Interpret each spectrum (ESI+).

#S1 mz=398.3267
85.0283 28 C4H5O2+
144.1003 1
237.2220 1 C16H29O+
339.2530 4 C20H35O4+
398.3272 100 C23H44NO4+ (precursor)
Interpretation: C23H44NO4+; most likely C23H44NO4 as [M]+. No structure assigned. Likely class: Fatty Acyls. (p = 0.97). RT = 460 s

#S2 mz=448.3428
84.0773 2
85.0282 20 C4H5O2+
93.0738 2
109.1011 3 C8H13+
119.0811 2
121.1041 3
128.0778 1
129.0709 2 C10H9+
133.1034 5
144.1007 5
148.0860 2
177.1675 2
185.1310 2
189.1213 2
190.1380 2
219.2135 2
259.1711 3
313.6674 2
389.2682 2 C24H37O4+
395.2978 2
446.3138 2
448.3440 100 C27H46NO4+ (precursor)
Interpretation: Level 3: CAR 20:4 | C27H45NO4 | [M+H]+. RT = 479 s

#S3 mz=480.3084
104.1068 17 C5H14NO+
184.0739 8 C5H15NO4P+
308.2949 8 C20H38NO+
339.2902 100 C21H39O3+
340.2926 21
419.2543 6 C21H40O6P+
462.2976 22 C23H45NO6P+
463.3002 8
480.3096 51 C23H47NO7P+ (precursor)
Interpretation: Composition C23H47NO7P+; not identified further. Likely class: Glycerophospholipids. (p = 1.00). RT = 484 s

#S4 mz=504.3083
86.0949 10
95.0863 8 C7H11+
98.9833 7 H4O4P+
104.1076 38 C5H14NO+
107.0854 11 C8H11+
119.0866 7
123.1180 8
146.9831 7
155.0105 7 C3H8O5P+
173.0176 8
184.0737 70 C5H15NO4P+
216.0637 16 C5H15NO6P+
332.2936 26 C22H38NO+
363.2892 100 C23H39O3+
364.2911 46
459.2489 20 C23H40O7P+
460.2577 8
486.2984 31 C25H45NO6P+
487.2988 11
496.3398 35
497.3434 12
504.3066 88 C25H47NO7P+ (precursor)
Interpretation: Composition C25H47NO7P+; not identified further. (p = 0.95). RT = 472 s

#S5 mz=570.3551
104.1065 52 C5H14NO+
125.0004 11 C2H6O4P+
146.9817 5
184.0743 100 C5H15NO4P+
185.0754 6
485.2654 5 C25H42O7P+
552.3322 7
568.3274 6
570.3538 70 C30H53NO7P+ (precursor)
Interpretation: C30H53NO7P+; most likely C30H52NO7P as [M+H]+. No structure assigned. Likely class: Glycerophospholipids. (p = 0.93). RT = 486 s

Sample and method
Organism: Homo sapiens
Mass spectrometer: maXis 4G
Study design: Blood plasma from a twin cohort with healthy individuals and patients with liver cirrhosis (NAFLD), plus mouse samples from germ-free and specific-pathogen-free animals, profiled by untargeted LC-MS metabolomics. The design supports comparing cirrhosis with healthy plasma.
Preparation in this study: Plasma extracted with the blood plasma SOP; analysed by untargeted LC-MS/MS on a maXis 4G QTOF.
Material: blood plasma
Clinical group: healthy
Project: Nobel twin study blood plasma
